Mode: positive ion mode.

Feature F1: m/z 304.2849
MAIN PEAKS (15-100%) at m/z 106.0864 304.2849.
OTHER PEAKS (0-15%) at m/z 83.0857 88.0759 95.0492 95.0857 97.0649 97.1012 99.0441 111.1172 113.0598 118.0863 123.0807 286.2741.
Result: C17H38NO3+; most likely C17H37NO3 as [M+H]+. No structure assigned. Class: Organonitrogen compounds. (p = 0.86). Eluted at 337 s.
Fragment ions: m/z 83.0857 C6H11+; m/z 88.0759 C4H10NO+; m/z 95.0492 C6H7O+; m/z 95.0857 C7H11+; m/z 97.0649 C6H9O+; m/z 97.1012 C7H13+; m/z 99.0441 C5H7O2+; m/z 106.0864 C4H12NO2+; m/z 111.1172 C8H15+; m/z 113.0598 C6H9O2+; m/z 118.0863 C5H12NO2+; m/z 123.0807 C8H11O+; m/z 286.2741 C17H36NO2+ loss of H2O; m/z 304.2849 C17H38NO3+ (precursor)
Candidates for C17H37NO3 [M+H]+, with the chance of each: CCCCCCCCCCCC(O)CN(CCO)CCO (in silico) (0.14); CCCCCCCCCC(O)CCCN(CCO)CCO (in silico) (0.03); none of these (0.83)

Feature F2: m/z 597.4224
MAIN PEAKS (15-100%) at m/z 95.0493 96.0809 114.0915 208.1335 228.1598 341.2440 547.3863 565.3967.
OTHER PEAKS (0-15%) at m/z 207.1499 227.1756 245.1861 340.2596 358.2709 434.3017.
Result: Best ion formula, uncertain: C31H57N4O7+. (p = 0.52). Eluted at 341 s.
Fragment ions: m/z 95.0493 C6H7O+; m/z 96.0809 C6H10N+; m/z 114.0915 C6H12NO+; m/z 207.1499 C12H19N2O+; m/z 208.1335 C12H18NO2+; m/z 227.1756 C12H23N2O2+; m/z 228.1598 C12H22NO3+; m/z 245.1861 C12H25N2O3+; m/z 340.2596 C18H34N3O3+; m/z 341.2440 C18H33N2O4+; m/z 358.2709 C18H36N3O4+; m/z 434.3017 C24H40N3O4+; m/z 547.3863 C30H51N4O5+ loss of CH6O2; m/z 565.3967 C30H53N4O6+ loss of CH4O

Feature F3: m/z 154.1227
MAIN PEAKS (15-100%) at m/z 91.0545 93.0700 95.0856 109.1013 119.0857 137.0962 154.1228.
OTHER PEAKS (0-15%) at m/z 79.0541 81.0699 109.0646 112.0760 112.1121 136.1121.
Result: Ion formula C9H16NO+; adduct and structure open. (p = 1.00). Eluted at 342 s.
Fragment ions: m/z 91.0545 C7H7+ loss of C2H9NO; m/z 93.0700 C7H9+ loss of C2H7NO; m/z 95.0856 C7H11+ loss of C2H5NO; m/z 109.1013 C8H13+ loss of CH3NO; m/z 112.0760 C6H10NO+ loss of C3H6; m/z 112.1121 C7H14N+ loss of C2H2O; m/z 119.0857 C9H11+ loss of H2O + NH3; m/z 136.1121 C9H14N+ loss of H2O; m/z 137.0962 C9H13O+ loss of NH3; m/z 154.1228 C9H16NO+ (precursor)

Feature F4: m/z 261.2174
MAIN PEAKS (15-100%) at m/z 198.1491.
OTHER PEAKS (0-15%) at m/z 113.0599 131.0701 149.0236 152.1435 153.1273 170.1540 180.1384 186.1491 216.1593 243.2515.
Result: Ion formula C13H29N2O3+; adduct and structure open. (p = 0.98). Eluted at 342 s.
Fragment ions: m/z 113.0599 C6H9O2+; m/z 152.1435 C10H18N+; m/z 180.1384 C11H18NO+ loss of C2H11NO2; m/z 186.1491 C10H20NO2+ loss of C3H9NO; m/z 198.1491 C11H20NO2+ loss of C2H9NO; m/z 216.1593 C11H22NO3+ loss of C2H7N
Candidates for C13H25NO3 [M+NH4]+, with the chance of each: CN(C)C(=O)CCCCCCCCCC(=O)O (in silico) (0.17); 11-(ethylamino)-11-oxoundecanoic acid, CCNC(=O)CCCCCCCCCC(=O)O (0.05); none of these (0.78)

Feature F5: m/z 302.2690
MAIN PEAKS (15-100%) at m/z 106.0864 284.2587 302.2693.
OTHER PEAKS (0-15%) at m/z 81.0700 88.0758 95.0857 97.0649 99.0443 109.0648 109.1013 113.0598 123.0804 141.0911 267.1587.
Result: Ion formula C17H36NO3+; adduct and structure open. (p = 1.00). Eluted at 345 s.
Fragment ions: m/z 81.0700 C6H9+; m/z 88.0758 C4H10NO+; m/z 95.0857 C7H11+; m/z 97.0649 C6H9O+; m/z 99.0443 C5H7O2+; m/z 106.0864 C4H12NO2+; m/z 109.0648 C7H9O+; m/z 109.1013 C8H13+; m/z 113.0598 C6H9O2+; m/z 123.0804 C8H11O+; m/z 141.0911 C8H13O2+; m/z 284.2587 C17H34NO2+ loss of H2O; m/z 302.2693 C17H36NO3+ (precursor)

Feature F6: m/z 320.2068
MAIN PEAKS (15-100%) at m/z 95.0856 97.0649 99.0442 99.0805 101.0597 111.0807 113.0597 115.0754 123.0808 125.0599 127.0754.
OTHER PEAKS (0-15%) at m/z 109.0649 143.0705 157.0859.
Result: Ion formula C15H30NO6+; adduct and structure open. (p = 0.99). Eluted at 345 s.
Fragment ions: m/z 95.0856 C7H11+; m/z 97.0649 C6H9O+; m/z 99.0442 C5H7O2+; m/z 99.0805 C6H11O+; m/z 101.0597 C5H9O2+; m/z 109.0649 C7H9O+; m/z 111.0807 C7H11O+; m/z 113.0597 C6H9O2+; m/z 115.0754 C6H11O2+; m/z 123.0808 C8H11O+; m/z 125.0599 C7H9O2+; m/z 127.0754 C7H11O2+; m/z 143.0705 C7H11O3+; m/z 157.0859 C8H13O3+

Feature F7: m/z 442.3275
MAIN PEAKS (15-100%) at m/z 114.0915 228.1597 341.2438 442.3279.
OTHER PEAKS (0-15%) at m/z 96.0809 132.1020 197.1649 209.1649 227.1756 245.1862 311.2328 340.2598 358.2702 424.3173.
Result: Best ion formula, uncertain: C23H44N3O5+. (p = 0.84). Eluted at 345 s.
Fragment ions: m/z 96.0809 C6H10N+; m/z 114.0915 C6H12NO+; m/z 209.1649 C12H21N2O+; m/z 227.1756 C12H23N2O2+; m/z 228.1597 C12H22NO3+; m/z 245.1862 C12H25N2O3+; m/z 311.2328 C17H31N2O3+; m/z 340.2598 C18H34N3O3+; m/z 341.2438 C18H33N2O4+; m/z 358.2702 C18H36N3O4+ loss of C5H8O; m/z 424.3173 C23H42N3O4+ loss of H2O; m/z 442.3279 C23H44N3O5+ (precursor)

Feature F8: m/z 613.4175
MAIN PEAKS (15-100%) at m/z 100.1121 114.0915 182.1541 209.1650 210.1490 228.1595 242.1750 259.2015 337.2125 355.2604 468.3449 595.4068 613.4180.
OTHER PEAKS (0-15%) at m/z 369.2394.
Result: C31H57N4O8+; most likely C31H56N4O8 as [M+H]+. No structure assigned. (p = 0.88). Eluted at 347 s.
Fragment ions: m/z 100.1121 C6H14N+; m/z 114.0915 C6H12NO+; m/z 182.1541 C11H20NO+; m/z 209.1650 C12H21N2O+; m/z 210.1490 C12H20NO2+; m/z 228.1595 C12H22NO3+; m/z 242.1750 C13H24NO3+; m/z 259.2015 C13H27N2O3+; m/z 337.2125 C18H29N2O4+; m/z 355.2604 C19H35N2O4+; m/z 369.2394 C19H33N2O5+; m/z 468.3449 C25H46N3O5+; m/z 595.4068 C31H55N4O7+ loss of H2O; m/z 613.4180 C31H57N4O8+ (precursor)

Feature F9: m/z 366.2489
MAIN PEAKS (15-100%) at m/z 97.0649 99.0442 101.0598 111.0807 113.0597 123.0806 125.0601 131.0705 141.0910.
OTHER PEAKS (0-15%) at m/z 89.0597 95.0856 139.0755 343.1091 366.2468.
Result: C17H36NO7+; most likely C17H32O7 as [M+NH4]+. No structure assigned. (p = 0.97). Eluted at 347 s.
Fragment ions: m/z 89.0597 C4H9O2+; m/z 95.0856 C7H11+; m/z 97.0649 C6H9O+; m/z 99.0442 C5H7O2+; m/z 101.0598 C5H9O2+; m/z 111.0807 C7H11O+; m/z 113.0597 C6H9O2+; m/z 123.0806 C8H11O+; m/z 125.0601 C7H9O2+; m/z 131.0705 C6H11O3+; m/z 139.0755 C8H11O2+; m/z 141.0910 C8H13O2+; m/z 366.2468 C17H36NO7+ (precursor)

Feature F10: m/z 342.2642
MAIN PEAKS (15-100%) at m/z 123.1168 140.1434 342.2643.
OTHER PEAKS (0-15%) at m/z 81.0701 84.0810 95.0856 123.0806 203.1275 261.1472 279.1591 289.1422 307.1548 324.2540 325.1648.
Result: Ion formula C19H36NO4+; adduct and structure open. Class: Fatty Acyls. (p = 1.00). Eluted at 354 s.
Fragment ions: m/z 81.0701 C6H9+; m/z 84.0810 C5H10N+; m/z 95.0856 C7H11+; m/z 123.0806 C8H11O+; m/z 123.1168 C9H15+; m/z 140.1434 C9H18N+; m/z 203.1275 C10H19O4+; m/z 324.2540 C19H34NO3+ loss of H2O; m/z 342.2643 C19H36NO4+ (precursor)

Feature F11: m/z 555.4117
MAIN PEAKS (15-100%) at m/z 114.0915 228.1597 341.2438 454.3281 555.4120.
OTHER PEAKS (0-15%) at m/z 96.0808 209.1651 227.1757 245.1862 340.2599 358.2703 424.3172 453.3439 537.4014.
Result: C29H55N4O6+; most likely C29H54N4O6 as [M+H]+. No structure assigned. (p = 0.92). Eluted at 356 s.
Fragment ions: m/z 96.0808 C6H10N+; m/z 114.0915 C6H12NO+; m/z 209.1651 C12H21N2O+; m/z 227.1757 C12H23N2O2+; m/z 228.1597 C12H22NO3+; m/z 245.1862 C12H25N2O3+; m/z 340.2599 C18H34N3O3+; m/z 341.2438 C18H33N2O4+; m/z 358.2703 C18H36N3O4+; m/z 424.3172 C23H42N3O4+; m/z 453.3439 C24H45N4O4+; m/z 454.3281 C24H44N3O5+; m/z 537.4014 C29H53N4O5+ loss of H2O; m/z 555.4120 C29H55N4O6+ (precursor)
Candidates for C29H54N4O6 [M+H]+, with the chance of each: CCCCC(=O)NCCCCCC(=O)NCCCCCC(=O)NCCCCCC(=O)NCCCCCC(=O)O (in silico) (0.16); none of these (0.84)

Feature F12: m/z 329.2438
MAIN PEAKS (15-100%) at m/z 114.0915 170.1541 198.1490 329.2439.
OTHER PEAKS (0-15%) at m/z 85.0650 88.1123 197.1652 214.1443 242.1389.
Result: C17H33N2O4+; most likely C17H32N2O4 as [M+H]+. No structure assigned. Class: Fatty Acyls. (p = 1.00). Eluted at 357 s.
Fragment ions: m/z 88.1123 C5H14N+; m/z 114.0915 C6H12NO+; m/z 170.1541 C10H20NO+; m/z 197.1652 C11H21N2O+; m/z 198.1490 C11H20NO2+; m/z 214.1443 C11H20NO3+; m/z 242.1389 C12H20NO4+ loss of C5H13N; m/z 329.2439 C17H33N2O4+ (precursor)
Candidates for C17H32N2O4 [M+H]+, with the chance of each: CCCCCNC(=O)CCCCC(=O)NCCCCCC(=O)O (in silico) (0.21); none of these (0.79)

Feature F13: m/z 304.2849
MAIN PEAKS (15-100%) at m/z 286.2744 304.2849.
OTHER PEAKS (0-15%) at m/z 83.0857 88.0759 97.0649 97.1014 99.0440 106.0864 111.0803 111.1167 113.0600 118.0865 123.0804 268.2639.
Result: Ion formula C17H38NO3+; adduct and structure open. (p = 0.99). Eluted at 359 s.
Fragment ions: m/z 83.0857 C6H11+; m/z 88.0759 C4H10NO+; m/z 97.0649 C6H9O+; m/z 97.1014 C7H13+; m/z 99.0440 C5H7O2+; m/z 106.0864 C4H12NO2+; m/z 111.0803 C7H11O+; m/z 111.1167 C8H15+; m/z 118.0865 C5H12NO2+; m/z 123.0804 C8H11O+; m/z 268.2639 C17H34NO+ loss of 2 H2O; m/z 286.2744 C17H36NO2+ loss of H2O; m/z 304.2849 C17H38NO3+ (precursor)
Candidates for C17H37NO3 [M+H]+, with the chance of each: CCCCCCCCCCC(O)CCN(CCO)CCO (in silico) (0.06); CCCCCCCCCCCC(O)CN(CCO)CCO (in silico) (0.06); none of these (0.88)

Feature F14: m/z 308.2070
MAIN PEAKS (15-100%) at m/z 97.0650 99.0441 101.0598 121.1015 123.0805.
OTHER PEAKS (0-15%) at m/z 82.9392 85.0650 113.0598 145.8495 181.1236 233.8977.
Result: C14H30NO6+; most likely C14H26O6 as [M+NH4]+. No structure assigned. (p = 0.85). Eluted at 364 s.
Fragment ions: m/z 85.0650 C5H9O+; m/z 97.0650 C6H9O+; m/z 99.0441 C5H7O2+; m/z 101.0598 C5H9O2+; m/z 113.0598 C6H9O2+; m/z 121.1015 C9H13+; m/z 123.0805 C8H11O+

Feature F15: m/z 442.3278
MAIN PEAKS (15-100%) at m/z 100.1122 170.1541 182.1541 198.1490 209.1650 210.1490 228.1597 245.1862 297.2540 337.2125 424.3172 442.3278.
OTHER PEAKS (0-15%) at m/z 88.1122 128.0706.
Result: Ion formula C23H44N3O5+; adduct and structure open. (p = 0.98). Eluted at 371 s.
Fragment ions: m/z 88.1122 C5H14N+; m/z 100.1122 C6H14N+; m/z 128.0706 C6H10NO2+; m/z 170.1541 C10H20NO+; m/z 182.1541 C11H20NO+; m/z 198.1490 C11H20NO2+; m/z 209.1650 C12H21N2O+; m/z 210.1490 C12H20NO2+; m/z 228.1597 C12H22NO3+; m/z 245.1862 C12H25N2O3+; m/z 297.2540 C17H33N2O2+; m/z 424.3172 C23H42N3O4+ loss of H2O; m/z 442.3278 C23H44N3O5+ (precursor)

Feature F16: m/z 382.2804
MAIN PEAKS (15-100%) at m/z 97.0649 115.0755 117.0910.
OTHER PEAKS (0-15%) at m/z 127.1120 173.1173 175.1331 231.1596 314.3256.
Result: C18H40NO7+; most likely C18H36O7 as [M+NH4]+. No structure assigned. (p = 0.98). Eluted at 376 s.
Fragment ions: m/z 97.0649 C6H9O+; m/z 115.0755 C6H11O2+; m/z 117.0910 C6H13O2+; m/z 127.1120 C8H15O+; m/z 173.1173 C9H17O3+; m/z 175.1331 C9H19O3+
Candidates for C18H36O7 [M+NH4]+, with the chance of each: CC(O)COC(C)COC(C)COC(C)COC(C)COCC1CO1 (in silico) (0.07); CC(O)COC(C)COCC(C)OCC(C)OCC1COC(C)(C)O1 (0.04); CC(=O)COCC(C)OCC(C)OCC(C)OCC(C)OCC(C)O (in silico) (0.03); none of these (0.86)

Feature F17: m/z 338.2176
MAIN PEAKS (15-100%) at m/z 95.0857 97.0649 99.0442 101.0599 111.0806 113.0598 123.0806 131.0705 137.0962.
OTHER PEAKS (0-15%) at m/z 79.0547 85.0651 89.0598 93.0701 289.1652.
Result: C15H32NO7+; most likely C15H28O7 as [M+NH4]+. No structure assigned. (p = 0.92). Eluted at 395 s.
Fragment ions: m/z 79.0547 C6H7+; m/z 85.0651 C5H9O+; m/z 89.0598 C4H9O2+; m/z 93.0701 C7H9+; m/z 95.0857 C7H11+; m/z 97.0649 C6H9O+; m/z 99.0442 C5H7O2+; m/z 101.0599 C5H9O2+; m/z 111.0806 C7H11O+; m/z 113.0598 C6H9O2+; m/z 123.0806 C8H11O+; m/z 131.0705 C6H11O3+; m/z 137.0962 C9H13O+; m/z 289.1652 C14H25O6+ loss of CH7NO

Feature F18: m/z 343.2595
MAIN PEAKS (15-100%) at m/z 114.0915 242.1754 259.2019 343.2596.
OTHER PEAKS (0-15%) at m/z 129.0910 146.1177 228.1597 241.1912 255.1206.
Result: C18H35N2O4+; most likely C18H34N2O4 as [M+H]+. No structure assigned. Class: Fatty Acyls. (p = 1.00). Eluted at 399 s.
Fragment ions: m/z 114.0915 C6H12NO+; m/z 129.0910 C7H13O2+; m/z 146.1177 C7H16NO2+; m/z 228.1597 C12H22NO3+; m/z 241.1912 C13H25N2O2+; m/z 242.1754 C13H24NO3+; m/z 259.2019 C13H27N2O3+ loss of C5H8O; m/z 343.2596 C18H35N2O4+ (precursor)

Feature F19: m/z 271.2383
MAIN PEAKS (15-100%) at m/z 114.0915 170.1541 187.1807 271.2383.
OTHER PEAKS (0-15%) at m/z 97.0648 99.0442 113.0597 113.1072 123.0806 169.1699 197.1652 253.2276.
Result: C15H31N2O2+; most likely C15H30N2O2 as [M+H]+. No structure assigned. Class: Fatty Acyls. (p = 0.97). Eluted at 399 s.
Fragment ions: m/z 97.0648 C6H9O+; m/z 113.0597 C6H9O2+; m/z 114.0915 C6H12NO+; m/z 123.0806 C8H11O+; m/z 169.1699 C10H21N2+; m/z 170.1541 C10H20NO+; m/z 187.1807 C10H23N2O+ loss of C5H8O; m/z 197.1652 C11H21N2O+ loss of C4H10O; m/z 253.2276 C15H29N2O+ loss of H2O; m/z 271.2383 C15H31N2O2+ (precursor)
Candidates for C15H30N2O2 [M+H]+, with the chance of each: CC(C)CNC(=O)CCCCCNC(=O)CC(C)C (in silico) (0.08); CCCCNC(=O)CCCCCNC(=O)CCCC (in silico) (0.04); none of these (0.88)

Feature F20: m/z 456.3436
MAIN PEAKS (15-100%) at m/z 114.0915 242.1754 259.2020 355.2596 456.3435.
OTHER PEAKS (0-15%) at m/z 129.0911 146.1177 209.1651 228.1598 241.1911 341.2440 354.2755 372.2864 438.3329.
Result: C24H46N3O5+; most likely C24H45N3O5 as [M+H]+. No structure assigned. Class: Fatty Acyls. (p = 0.98). Eluted at 403 s.
Fragment ions: m/z 114.0915 C6H12NO+; m/z 129.0911 C7H13O2+; m/z 146.1177 C7H16NO2+; m/z 209.1651 C12H21N2O+; m/z 228.1598 C12H22NO3+; m/z 241.1911 C13H25N2O2+; m/z 242.1754 C13H24NO3+; m/z 259.2020 C13H27N2O3+; m/z 341.2440 C18H33N2O4+; m/z 354.2755 C19H36N3O3+; m/z 355.2596 C19H35N2O4+; m/z 372.2864 C19H38N3O4+ loss of C5H8O; m/z 438.3329 C24H44N3O4+ loss of H2O; m/z 456.3435 C24H46N3O5+ (precursor)

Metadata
Source given for the study: Ocean Environmental Samples
Instrument: Q Exactive
Study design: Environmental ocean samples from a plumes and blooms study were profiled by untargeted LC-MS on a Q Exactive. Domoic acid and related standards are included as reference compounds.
Method: Q Exactive LC-MS
Project: 220420 PlumesBlooms EnvMetabOrbi
